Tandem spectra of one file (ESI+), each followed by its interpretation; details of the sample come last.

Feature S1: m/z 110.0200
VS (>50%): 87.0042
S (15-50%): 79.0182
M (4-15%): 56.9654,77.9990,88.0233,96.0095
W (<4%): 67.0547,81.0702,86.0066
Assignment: No annotation. Elutes at 0.8 min.

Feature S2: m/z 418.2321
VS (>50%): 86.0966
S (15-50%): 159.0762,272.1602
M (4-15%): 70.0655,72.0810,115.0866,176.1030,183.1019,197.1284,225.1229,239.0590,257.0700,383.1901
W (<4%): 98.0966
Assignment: C17H32N5O7+; most likely C17H31N5O7 as [M+H]+. No structure assigned. (p = 0.96). Elutes at 1.5 min.
Peaks: 272.1602: C12H22N3O4+; 225.1229: C11H17N2O3+; 197.1284: C10H17N2O2+; 183.1019: C10H15O3+; 176.1030: C6H14N3O3+; 159.0762: C6H11N2O3+; 115.0866: C5H11N2O+; 86.0966: C5H12N+; 72.0810: C4H10N+; 70.0655: C4H8N+

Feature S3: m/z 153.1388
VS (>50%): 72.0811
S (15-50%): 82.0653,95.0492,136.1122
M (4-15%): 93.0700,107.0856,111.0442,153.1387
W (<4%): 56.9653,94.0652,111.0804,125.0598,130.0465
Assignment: Ion formula C9H17N2+; adduct and structure open. (p = 1.00). Elutes at 1.4 min.
Peaks: 153.1387: C9H17N2+ precursor; 136.1122: C9H14N+ (NH3 lost); 107.0856: C8H11+ (CH6N2 lost); 93.0700: C7H9+ (C2H8N2 lost); 82.0653: C5H8N+ (C4H9N lost); 72.0811: C4H10N+ (C5H7N lost)

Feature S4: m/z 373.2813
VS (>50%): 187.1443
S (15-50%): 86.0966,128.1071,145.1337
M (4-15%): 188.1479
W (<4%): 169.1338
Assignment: Ion formula C18H37N4O4+; adduct and structure open. (p = 1.00). Elutes at 0.6 min.
Peaks: 187.1443: C9H19N2O2+; 145.1337: C7H17N2O+; 128.1071: C7H14NO+; 86.0966: C5H12N+

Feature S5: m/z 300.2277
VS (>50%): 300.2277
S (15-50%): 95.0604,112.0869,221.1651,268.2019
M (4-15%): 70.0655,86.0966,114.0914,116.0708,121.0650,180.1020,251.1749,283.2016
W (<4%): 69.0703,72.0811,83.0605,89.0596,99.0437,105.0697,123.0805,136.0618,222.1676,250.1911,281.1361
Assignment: Best ion formula, uncertain: C15H30N3O3+. (p = 0.78). Elutes at 1.1 min.
Peaks: 300.2277: C15H30N3O3+ precursor; 283.2016: C15H27N2O3+ (NH3 lost); 268.2019: C14H26N3O2+ (CH4O lost); 251.1749: C14H23N2O2+ (CH7NO lost); 250.1911: C14H24N3O+ (CH6O2 lost); 221.1651: C13H21N2O+ (C2H9NO2 lost); 121.0650: C8H9O+; 116.0708: C5H10NO2+; 112.0869: C5H10N3+; 105.0697: C8H9+; 95.0604: C5H7N2+; 86.0966: C5H12N+; 72.0811: C4H10N+; 70.0655: C4H8N+; 69.0703: C5H9+

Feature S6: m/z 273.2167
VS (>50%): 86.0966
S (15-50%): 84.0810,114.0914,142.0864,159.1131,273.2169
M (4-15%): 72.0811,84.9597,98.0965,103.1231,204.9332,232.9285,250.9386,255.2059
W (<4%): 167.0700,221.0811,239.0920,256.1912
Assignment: Best ion formula, uncertain: C14H29N2O3+. (p = 0.63). Elutes at 1.2 min.
Peaks: 273.2169: C14H29N2O3+ precursor; 255.2059: C14H27N2O2+ (H2O lost); 159.1131: C7H15N2O2+; 142.0864: C7H12NO2+; 114.0914: C6H12NO+; 103.1231: C5H15N2+; 98.0965: C6H12N+; 86.0966: C5H12N+; 84.0810: C5H10N+; 72.0811: C4H10N+

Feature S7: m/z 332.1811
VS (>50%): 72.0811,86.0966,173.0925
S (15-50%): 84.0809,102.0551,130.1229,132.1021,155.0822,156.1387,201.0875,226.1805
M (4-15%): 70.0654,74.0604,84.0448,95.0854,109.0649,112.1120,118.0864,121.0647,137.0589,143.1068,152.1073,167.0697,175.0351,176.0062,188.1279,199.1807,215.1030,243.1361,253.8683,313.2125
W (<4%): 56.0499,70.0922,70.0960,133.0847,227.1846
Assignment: C14H26N3O6+; most likely C14H25N3O6 as [M+H]+. No structure assigned. (p = 0.95). Elutes at 1.2 min.
Peaks: 226.1805: C13H24NO2+; 215.1030: C9H15N2O4+; 201.0875: C8H13N2O4+; 199.1807: C11H23N2O+; 188.1279: C9H18NO3+; 175.0351: C5H7N2O5+; 173.0925: C7H13N2O3+; 167.0697: C9H11O3+; 156.1387: C9H18NO+; 155.0822: C7H11N2O2+; 152.1073: C9H14NO+; 143.1068: C8H15O2+; 137.0589: C8H9O2+; 132.1021: C6H14NO2+; 130.1229: C7H16NO+; 121.0647: C8H9O+; 118.0864: C5H12NO2+; 112.1120: C7H14N+; 109.0649: C7H9O+; 102.0551: C4H8NO2+; 95.0854: C7H11+; 86.0966: C5H12N+; 84.0809: C5H10N+; 84.0448: C4H6NO+; 74.0604: C3H8NO+; 72.0811: C4H10N+; 70.0654: C4H8N+

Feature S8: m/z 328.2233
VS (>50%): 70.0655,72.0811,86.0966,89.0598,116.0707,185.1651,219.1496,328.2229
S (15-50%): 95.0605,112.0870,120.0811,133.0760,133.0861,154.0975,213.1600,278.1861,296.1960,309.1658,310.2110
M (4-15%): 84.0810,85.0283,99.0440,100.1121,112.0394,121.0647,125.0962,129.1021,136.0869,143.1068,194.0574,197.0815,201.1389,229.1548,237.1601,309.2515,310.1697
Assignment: C16H30N3O4+; most likely C16H29N3O4 as [M+H]+. No structure assigned. (p = 0.96). Elutes at 1.7 min.
Candidates for C16H29N3O4 [M+H]+, with the chance of each: Leu-Val-Pro, CC(C)CC(N)C(=O)NC(C(=O)N1CCCC1C(=O)O)C(C)C (0.07); Ile-Val-Pro, CCC(C)C(N)C(=O)NC(C(=O)N1CCCC1C(=O)O)C(C)C (0.04); Val-Leu-Pro, CC(C)CC(NC(=O)C(N)C(C)C)C(=O)N1CCCC1C(=O)O (0.04); Val-Ile-Pro, CCC(C)C(NC(=O)C(N)C(C)C)C(=O)N1CCCC1C(=O)O (0.03); not listed (0.82)
Peaks: 328.2229: C16H30N3O4+ precursor; 310.2110: C16H28N3O3+ (H2O lost); 296.1960: C15H26N3O3+ (CH4O lost); 278.1861: C15H24N3O2+ (CH6O2 lost); 237.1601: C13H21N2O2+ (C3H9NO2 lost); 229.1548: C11H21N2O3+ (C5H9NO lost); 219.1496: C13H19N2O+; 213.1600: C11H21N2O2+; 201.1389: C13H17N2+; 197.0815: C10H13O4+; 185.1651: C10H21N2O+; 154.0975: C7H12N3O+; 143.1068: C8H15O2+; 136.0869: C7H10N3+; 133.0760: C8H9N2+; 129.1021: C6H13N2O+; 121.0647: C8H9O+; 120.0811: C8H10N+; 116.0707: C5H10NO2+; 112.0870: C5H10N3+; 112.0394: C5H6NO2+; 100.1121: C6H14N+; 99.0440: C5H7O2+; 95.0605: C5H7N2+; 86.0966: C5H12N+; 85.0283: C4H5O2+; 84.0810: C5H10N+; 72.0811: C4H10N+; 70.0655: C4H8N+

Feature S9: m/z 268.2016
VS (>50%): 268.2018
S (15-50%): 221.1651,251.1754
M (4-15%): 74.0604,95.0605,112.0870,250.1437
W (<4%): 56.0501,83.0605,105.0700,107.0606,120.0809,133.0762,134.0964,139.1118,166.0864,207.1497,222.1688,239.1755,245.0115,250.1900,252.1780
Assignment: Ion formula C14H26N3O2+; adduct and structure open. (p = 0.93). Elutes at 1.2 min.
Peaks: 268.2018: C14H26N3O2+ precursor; 251.1754: C14H23N2O2+ (NH3 lost); 239.1755: C13H23N2O2+ (CH3N lost); 221.1651: C13H21N2O+ (CH5NO lost); 207.1497: C12H19N2O+ (C2H7NO lost); 166.0864: C9H12NO2+; 139.1118: C9H15O+; 133.0762: C8H9N2+; 120.0809: C8H10N+; 112.0870: C5H10N3+; 107.0606: C6H7N2+; 105.0700: C8H9+; 95.0605: C5H7N2+; 74.0604: C3H8NO+

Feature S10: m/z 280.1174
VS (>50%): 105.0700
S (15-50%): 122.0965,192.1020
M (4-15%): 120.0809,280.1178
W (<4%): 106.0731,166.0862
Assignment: Ion formula C14H18NO5+; adduct and structure open. (p = 0.92). Elutes at 1.2 min.
Peaks: 280.1178: C14H18NO5+ precursor; 192.1020: C11H14NO2+ (C3H4O3 lost); 122.0965: C8H12N+; 120.0809: C8H10N+; 105.0700: C8H9+

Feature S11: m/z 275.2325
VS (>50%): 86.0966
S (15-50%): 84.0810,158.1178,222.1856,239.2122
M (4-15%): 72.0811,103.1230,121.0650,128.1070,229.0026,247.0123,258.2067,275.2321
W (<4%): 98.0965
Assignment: C14H31N2O3+; most likely C14H30N2O3 as [M+H]+. No structure assigned. (p = 0.76). Elutes at 0.9 min.
Peaks: 275.2321: C14H31N2O3+ precursor; 258.2067: C14H28NO3+ (NH3 lost); 239.2122: C14H27N2O+ (2 H2O lost); 222.1856: C14H24NO+ (2 H2O + NH3 lost); 158.1178: C8H16NO2+; 128.1070: C7H14NO+; 121.0650: C8H9O+; 103.1230: C5H15N2+; 86.0966: C5H12N+; 84.0810: C5H10N+; 72.0811: C4H10N+

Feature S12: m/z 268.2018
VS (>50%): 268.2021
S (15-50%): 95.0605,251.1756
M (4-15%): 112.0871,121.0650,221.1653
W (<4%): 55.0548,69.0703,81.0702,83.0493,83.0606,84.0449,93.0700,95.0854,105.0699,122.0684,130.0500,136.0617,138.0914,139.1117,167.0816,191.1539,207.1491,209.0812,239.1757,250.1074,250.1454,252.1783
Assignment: C14H26N3O2+; most likely C14H25N3O2 as [M+H]+. No structure assigned. (p = 0.84). Elutes at 0.8 min.
Peaks: 268.2021: C14H26N3O2+ precursor; 251.1756: C14H23N2O2+ (NH3 lost); 239.1757: C13H23N2O2+ (CH3N lost); 221.1653: C13H21N2O+ (CH5NO lost); 167.0816: C8H11N2O2+; 138.0914: C8H12NO+; 121.0650: C8H9O+; 112.0871: C5H10N3+; 105.0699: C8H9+; 95.0854: C7H11+; 95.0605: C5H7N2+; 84.0449: C4H6NO+; 83.0606: C4H7N2+; 69.0703: C5H9+

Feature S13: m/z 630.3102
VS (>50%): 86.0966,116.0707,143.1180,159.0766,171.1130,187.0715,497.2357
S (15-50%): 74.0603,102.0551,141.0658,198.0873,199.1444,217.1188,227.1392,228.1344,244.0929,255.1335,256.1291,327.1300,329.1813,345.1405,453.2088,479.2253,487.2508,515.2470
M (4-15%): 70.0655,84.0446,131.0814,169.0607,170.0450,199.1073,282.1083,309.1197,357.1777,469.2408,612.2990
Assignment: C26H44N7O11+; most likely C26H43N7O11 as [M+H]+. No structure assigned. Class: Polypeptides. (p = 0.99). Elutes at 1.7 min.
Peaks: 612.2990: C26H42N7O10+ (H2O lost); 487.2508: C20H35N6O8+; 282.1083: C12H16N3O5+; 256.1291: C11H18N3O4+; 255.1335: C12H19N2O4+; 244.0929: C9H14N3O5+; 228.1344: C10H18N3O3+; 227.1392: C11H19N2O3+; 199.1444: C10H19N2O2+; 199.1073: C9H15N2O3+; 198.0873: C8H12N3O3+; 187.0715: C7H11N2O4+; 171.1130: C8H15N2O2+; 170.0450: C7H8NO4+; 169.0607: C7H9N2O3+; 159.0766: C6H11N2O3+; 143.1180: C7H15N2O+; 141.0658: C6H9N2O2+; 131.0814: C5H11N2O2+; 116.0707: C5H10NO2+; 102.0551: C4H8NO2+; 86.0966: C5H12N+; 84.0446: C4H6NO+; 74.0603: C3H8NO+; 70.0655: C4H8N+

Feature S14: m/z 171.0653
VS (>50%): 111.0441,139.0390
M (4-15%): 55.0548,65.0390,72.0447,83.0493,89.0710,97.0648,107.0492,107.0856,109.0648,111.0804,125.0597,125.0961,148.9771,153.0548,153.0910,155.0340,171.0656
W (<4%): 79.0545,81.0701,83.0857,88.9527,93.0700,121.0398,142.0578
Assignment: Level 3: related to the [M+H-H2O]+ ion of 3,4-Dihydroxymandelic acid, O=C(O)C(O)c1ccc(O)c(O)c1, with +H4 (+4.0313 Da). That gives C8H11O4+. The formula is firmer than the structure. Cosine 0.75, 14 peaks. Elutes at 1.0 min.
Peaks: 171.0656: C8H11O4+ precursor; 153.0548: C8H9O3+ (H2O lost); 139.0390: C7H7O3+ (CH4O lost); 125.0597: C7H9O2+ (CH2O2 lost); 111.0441: C6H7O2+ (C2H4O2 lost); 109.0648: C7H9O+ (CH2O3 lost); 107.0492: C7H7O+ (CH2O2 + H2O lost); 97.0648: C6H9O+ (C2H2O3 lost); 93.0700: C7H9+ (CH2O4 lost); 83.0493: C5H7O+ (C3H4O3 lost); 65.0390: C5H5+

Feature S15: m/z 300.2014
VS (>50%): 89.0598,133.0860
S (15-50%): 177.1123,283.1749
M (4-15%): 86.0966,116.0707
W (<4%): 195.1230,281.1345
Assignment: Ion formula C12H30NO7+; adduct and structure open. Class: Organooxygen compounds. (p = 1.00). Elutes at 1.5 min.
Peaks: 283.1749: C12H27O7+ (NH3 lost); 89.0598: C4H9O2+

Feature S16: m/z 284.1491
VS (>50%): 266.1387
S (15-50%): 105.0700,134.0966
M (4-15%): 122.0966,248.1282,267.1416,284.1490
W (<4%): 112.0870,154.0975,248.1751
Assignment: Level 3: related to the [M+H]+ ion of a known compound, OCC(O)C(O)C(O)C(CO)NCCc1ccccc1, with -H2 (-2.0157 Da). So [M+H]+ of C14H21NO5. Most simply two fewer hydrogens (one more ring or double bond), position undetermined. The formula is firmer than the structure. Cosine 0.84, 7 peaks. Elutes at 0.8 min.
Peaks: 284.1490: C14H22NO5+ precursor; 266.1387: C14H20NO4+ (H2O lost); 248.1282: C14H18NO3+ (2 H2O lost); 134.0966: C9H12N+; 122.0966: C8H12N+; 105.0700: C8H9+

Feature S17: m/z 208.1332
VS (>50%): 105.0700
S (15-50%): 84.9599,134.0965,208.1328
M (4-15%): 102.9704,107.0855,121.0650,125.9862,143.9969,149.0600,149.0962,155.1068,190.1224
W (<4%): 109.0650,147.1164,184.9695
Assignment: Ion formula C12H18NO2+; adduct and structure open. (p = 1.00). Elutes at 1.0 min.
Peaks: 208.1328: C12H18NO2+ precursor; 190.1224: C12H16NO+ (H2O lost); 155.1068: C9H15O2+ (C3H3N lost); 149.0962: C10H13O+ (C2H5NO lost); 149.0600: C9H9O2+ (C3H9N lost); 134.0965: C9H12N+ (C3H6O2 lost); 121.0650: C8H9O+ (C4H9NO lost); 107.0855: C8H11+; 105.0700: C8H9+

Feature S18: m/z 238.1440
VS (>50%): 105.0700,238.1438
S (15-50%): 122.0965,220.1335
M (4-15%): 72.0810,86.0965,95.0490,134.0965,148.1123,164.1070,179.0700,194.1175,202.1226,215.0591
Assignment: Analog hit: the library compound | OCC(O)C(O)C(O)CNCCc1ccccc1 | [M+H]+ | delta -18.0106 | -H2O. Ion formula C13H20NO3+. Probably water lost: an anhydro form, or an in-source dehydration ion of the same compound; the site is not known. The formula is firmer than the structure. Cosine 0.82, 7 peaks. Elutes at 1.3 min.
Peaks: 238.1438: C13H20NO3+ precursor; 220.1335: C13H18NO2+ (H2O lost); 202.1226: C13H16NO+ (2 H2O lost); 164.1070: C10H14NO+ (C3H6O2 lost); 148.1123: C10H14N+ (C3H6O3 lost); 134.0965: C9H12N+; 122.0965: C8H12N+; 105.0700: C8H9+

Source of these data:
Species: Homo sapiens
MS platform: Q Exactive
Sample: clinical group: healthy; method: C18 positive ESI, Q Exactive; extract: ethanol-water (9:1); material: vagina
Study: Amerindians UrbanizationGradient
MassIVE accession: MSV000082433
